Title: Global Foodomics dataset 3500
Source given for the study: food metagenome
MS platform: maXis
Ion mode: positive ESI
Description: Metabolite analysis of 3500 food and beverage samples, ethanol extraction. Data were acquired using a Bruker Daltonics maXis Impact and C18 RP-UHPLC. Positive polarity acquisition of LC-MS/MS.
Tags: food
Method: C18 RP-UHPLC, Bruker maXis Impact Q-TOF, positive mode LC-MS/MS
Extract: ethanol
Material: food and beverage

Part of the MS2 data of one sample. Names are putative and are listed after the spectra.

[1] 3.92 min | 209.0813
149.0596:100[C9H9O2+ (C2H4O2 lost)] 134.0357:90[C8H6O2+•] 147.0441:87[C9H7O2+ (C2H6O2 lost)] 91.0551:71[C7H7+] 148.0525:58[C9H8O2+•] 119.0483:52 133.0281:51[C8H5O2+ (C3H8O2 lost)] 121.0658:48[C8H9O+ (C3H4O3 lost)] 177.0538:45 118.0424:44[C8H6O+•] 193.0498:43[C10H9O4+ (CH4 lost)] 131.0497:40[C9H7O+ (C2H6O3 lost)] 117.0337:37[C8H5O+ (C3H8O3 lost)] 176.0480:37[C10H8O3+•] 151.0386:36[C8H7O3+ (C3H6O lost)] 106.0419:36[C7H6O+•] 103.0553:33[C8H7+] 191.0713:32[C11H11O3+ (H2O lost)] 138.0316:30[C7H6O3+•] 145.0305:30 102.0486:26 105.0397:25 163.0738:24 130.0420:23[C9H6O+•] 153.0551:23[C8H9O3+ (C3H4O lost)] 135.0430:22 89.0406:22 163.0396:22[C9H7O3+ (C2H6O lost)]
[2] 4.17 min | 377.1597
167.0710:100[C9H11O3+] 181.0507:76[C9H9O4+] 168.0744:13 163.0411:8 195.1029:8[C11H15O3+] 182.0549:6 332.0859:6 329.1031:6[C18H17O6+ (C2H8O lost)] 328.9966:6 137.0606:5[C8H9O2+] 142.0262:3 149.0620:3 211.0746:3 287.0148:2 151.0348:2 315.0830:2 329.9970:2 177.0544:2 217.1311:2
[3] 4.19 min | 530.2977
229.1549:100[C11H21N2O3+] 155.0823:47[C7H11N2O2+] 127.0871:33[C6H11N2O+] 120.0818:11[C8H10N+] 230.1582:11 302.1528:6 376.2222:6 70.0658:5[C4H8N+] 284.1391:5[C16H18N3O2+] 156.0866:4 183.1501:3 181.0515:3 245.1288:3 274.1589:3 128.0896:2 275.1624:2 285.1444:2
[4] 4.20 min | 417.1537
167.0707:100[C9H11O3+] 181.0504:41[C9H9O4+] 233.0838:14 173.0605:14[C11H9O2+] 417.1506:10[C22H25O8+ precursor] 129.0206:8 387.1461:7[C21H23O7+ (CH2O lost)] 145.0685:7 205.0879:6 185.0776:6 183.0673:5 263.0810:5 313.0918:5[C14H17O8+] 192.0756:5 123.0448:5[C7H7O2+] 168.0752:5
[5] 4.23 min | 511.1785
511.1789:100[C22H32NaO12+ precursor] 355.0631:45[C13H16NaO10+] 153.0212:10 356.0719:9[C13H17NaO10+•] 337.0533:8[C13H14NaO9+] 295.0470:5[C13H11O8+] 181.0494:4[C9H9O4+] 328.9901:4 197.1152:3[C9H18NaO3+] 167.0686:2[C7H12NaO3+] 338.0534:2
[6] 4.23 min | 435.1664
181.0502:100[C9H9O4+] 167.0704:31[C9H11O3+] 233.0811:20[C13H13O4+] 182.0506:6 187.0759:6[C12H11O2+] 387.1436:5[C21H23O7+ (CH4O2 lost)] 107.0493:5[C7H7O+] 201.0556:4[C12H9O3+] 234.0847:4 168.0714:4 417.1590:4 355.1190:4 145.0623:4 173.0612:4 189.0574:4 159.0822:3 218.0555:3 161.0596:3 221.0821:3 324.0997:3 144.0565:3 191.1081:3 219.0635:3 219.1026:2 399.1428:2 183.0643:2 205.0864:2 206.0563:2
[7] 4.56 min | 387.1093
191.0705:100[C11H11O3+] 192.0784:43[C11H12O3+•] 179.0341:32[C9H7O4+] 369.0979:30[C20H17O7+ (H2O lost)] 176.0463:27[C10H8O3+•] 177.0534:23 131.0488:19[C9H7O+] 149.0235:13[C8H5O3+] 132.0565:11[C9H8O+•] 167.0702:10[C9H11O3+] 178.0624:10[C10H10O3+•] 177.0182:9 161.0599:8[C10H9O2+] 163.0741:7 103.0555:7 165.0563:6 180.0764:6 193.0777:6 118.0417:6 148.0530:6 370.1004:6 130.0420:6 146.0341:6 173.0586:5 179.0660:5 207.0292:5 133.0287:5[C8H5O2+] 160.0540:4
[8] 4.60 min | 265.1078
145.0652:100[C10H9O+] 190.0633:97[C11H10O3+•] 173.0603:64[C11H9O2+ (C3H8O3 lost)] 217.0859:38[C13H13O3+ (CH4O2 lost)] 117.0706:34[C9H9+] 156.0565:27[C11H8O+•] 155.0612:23 115.0551:20[C9H7+] 205.0861:12[C12H13O3+ (C2H4O2 lost)] 174.0645:11 202.0620:11[C12H10O3+•] 191.0661:10 130.0406:9 157.0640:9 146.0696:9 103.0541:8[C8H7+] 175.0749:8[C11H11O2+ (C3H6O3 lost)] 147.0434:7[C9H7O2+] 175.0401:6[C10H7O3+ (C4H10O2 lost)] 184.0516:6 160.0541:6 218.0898:6 203.0677:5 147.0816:5[C10H11O+] 161.0591:5[C10H9O2+] 131.0495:4[C9H7O+] 128.0629:4 144.0571:4
[9] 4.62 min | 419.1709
205.0863:100[C12H13O3+] 173.0603:97[C11H9O2+] 217.0864:83[C13H13O3+] 167.0702:44[C9H11O3+] 190.0627:41[C11H10O3+•] 145.0650:34[C10H9O+] 315.0866:20[C17H15O6+] 203.0704:20[C12H11O3+] 330.1097:17[C18H18O6+•] 206.0906:15 235.0972:14[C13H15O4+] 218.0889:14 174.0644:12 187.0765:12[C12H11O2+] 247.0956:9 191.0686:9 161.0600:8[C10H9O2+] 117.0701:7[C9H9+] 107.0497:6 383.1496:6[C22H23O6+ (2 H2O lost)] 159.0809:6[C11H11O+] 223.0968:6 202.0621:6 156.0564:5 351.1239:5[C21H19O5+ (CH8O3 lost)] 175.0752:5 271.0952:5 192.0798:5
[10] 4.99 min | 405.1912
167.0702:100[C9H11O3+] 129.0189:52[C5H5O4+] 185.0815:27[C9H13O4+] 181.0499:27[C9H9O4+] 139.0029:20 157.0143:11[C6H5O5+] 193.0840:10 168.0771:7 181.0874:6 207.0680:5 123.0464:5 163.0767:5[C10H11O2+] 161.0592:5[C10H9O2+]
[11] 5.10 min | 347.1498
151.0398:100[C8H7O3+] 137.0601:90[C8H9O2+] 167.0711:44[C9H11O3+] 181.0495:23[C9H9O4+] 133.0287:16[C8H5O2+] 138.0648:12 152.0423:12 165.0911:11[C10H13O2+] 163.0401:7[C9H7O3+] 107.0501:7[C7H7O+] 151.0731:6 319.1174:6[C17H19O6+ (C2H4 lost)] 168.0766:5 165.0568:5 122.0392:4 152.0790:4 182.0526:4 179.0714:4 271.0675:4 195.1032:4
[12] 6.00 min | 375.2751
293.2108:100[C18H29O3+ (C2H10O3 lost)] 275.2016:65[C18H27O2+] 147.1178:27[C11H15+] 95.0864:21[C7H11+] 257.1885:21 133.1031:20 149.0971:19[C10H13O+] 135.1190:17 121.1022:17[C9H13+] 294.2141:17 81.0711:16 163.1119:15[C11H15O+] 161.1317:14 107.0858:14[C8H11+] 276.2059:13 109.1023:13[C8H13+] 247.2073:13[C17H27O+] 139.1127:12[C9H15O+] 159.1168:12[C12H15+] 265.2146:12 145.1033:11 177.1260:11 149.1330:11[C11H17+] 131.0860:11[C10H11+] 173.1195:10 239.1791:10 167.1072:9[C10H15O2+] 105.0705:8[C8H9+]
[13] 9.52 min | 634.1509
634.1505:100[C20H33N3O18P+ precursor] 357.0673:16[C11H17O13+] 301.0600:8 287.0097:8 358.0653:7[C9H17N3O10P+] 224.0677:6

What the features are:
1 (209.0813): Ion formula C11H13O4+; adduct and structure open.
Possible structures for C11H12O4 [M+H]+ (probability): Sinapaldehyde, COc1cc(C=CC=O)cc(OC)c1O: 0.15; not listed: 0.85
2 (377.1597): C20H25O7+; most likely C20H24O7 as [M+H]+. No structure assigned. Confidence 0.95.
3 (530.2977): C27H40N5O6+; most likely C27H39N5O6 as [M+H]+. No structure assigned. Class: Polypeptides. Confidence 1.00.
Possible structures for C27H39N5O6 [M+H]+ (probability): CCC(C)C(NC(=O)C1CCCN1C(=O)C(Cc1ccccc1)NC(=O)C1CCCN1C(=O)CN)C(=O)O: 0.49; CC(C)CC(NC(=O)C1CCCN1C(=O)C(Cc1ccccc1)NC(=O)C1CCCN1C(=O)CN)C(=O)O: 0.21; not listed: 0.30
4 (417.1537): Ion formula C22H25O8+; adduct and structure open. Class: Furanoid lignans.
Possible structures for C22H26O9 [M+H-H2O]+ (probability): Ciwujiatone, COc1cc(C(=O)C2COC(c3cc(OC)c(O)c(OC)c3)C2CO)cc(OC)c1O: 0.34; not listed: 0.66
5 (511.1785): C22H32NaO12+; most likely C22H32O12 as [M+Na]+. No structure assigned. Confidence 0.95.
Possible structures for C22H32O12 [M+Na]+ (probability): CCCCC(OC1OC(COC(=O)c2cc(O)c(O)c(O)c2)C(O)C(O)C1O)C(C)CC(=O)O: 0.50; not listed: 0.50
6 (435.1664): C22H27O9+; most likely C22H26O9 as [M+H]+. No structure assigned. Class: Furanoid lignans. Confidence 0.96.
Possible structures for C22H26O9 [M+H]+ (probability): Ciwujiatone, COc1cc(C(=O)C2COC(c3cc(OC)c(O)c(OC)c3)C2CO)cc(OC)c1O: 0.45; COc1cc(C2OCC3C2COC3(O)c2cc(OC)c(O)c(OC)c2)cc(OC)c1O (in silico): 0.03; not listed: 0.52
7 (387.1093): Moluccanin, C20H18O8, [M+H]+, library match (level 2). SMILES COc1cc(C2Oc3cc4oc(=O)ccc4cc3OC2CO)cc(OC)c1O. Class: Coumarinolignans.
8 (265.1078): Ion formula C14H17O5+; adduct and structure open. Confidence 0.97.
Possible structures (probability): COC(=O)C=CC=Cc1cc(OC)c(O)c(OC)c1 as [M+H]+: 0.06; COc1cc(C2OCC3C(O)OCC23)cc(OC)c1O as [M+H-H2O]+: 0.05; not listed: 0.89
9 (419.1709): Formula C22H26O8, ion [M+H]+. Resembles syringaresinol (COc1cc(C2OCC3C(c4cc(OC)c(O)c(OC)c4)OCC23)cc(OC)c1O) but not peak for peak; possibly an isomer. Compound class: Lignans, neolignans and related compounds / Furanoid lignans.
10 (405.1912): C22H29O7+; most likely C22H28O7 as [M+H]+. No structure assigned. Confidence 0.94.
Possible structures for C22H28O7 [M+H]+ (probability): COc1cc(CCC(=O)CC(O)CCc2cc(OC)c(O)c(OC)c2)ccc1O: 0.27; Fragransin B2, COc1cc(C2OC(c3cc(OC)c(O)c(OC)c3)C(C)C2C)cc(OC)c1O: 0.05; COc1cc(CC(C)C(C)C(=O)c2cc(OC)c(O)c(OC)c2)cc(OC)c1O: 0.03; not listed: 0.65
11 (347.1498): C19H23O6+; most likely C19H22O6 as [M+H]+. No structure assigned.
12 (375.2751): C20H39O6+; most likely C20H38O6 as [M+H]+. No structure assigned. Class: Fatty Acyls.
Possible structures for C20H38O6 [M+H]+ (probability): Dimethyl (+/-)-phloionate, COC(=O)CCCCCCCC(O)C(O)CCCCCCCC(=O)OC: 0.12; CCOC(=O)CCCCCCCC(O)C(O)CCCCCCCC(=O)O (in silico): 0.06; not listed: 0.82
13 (634.1509): Formula only (level 4): C20H32N3O18P, [M+H]+.
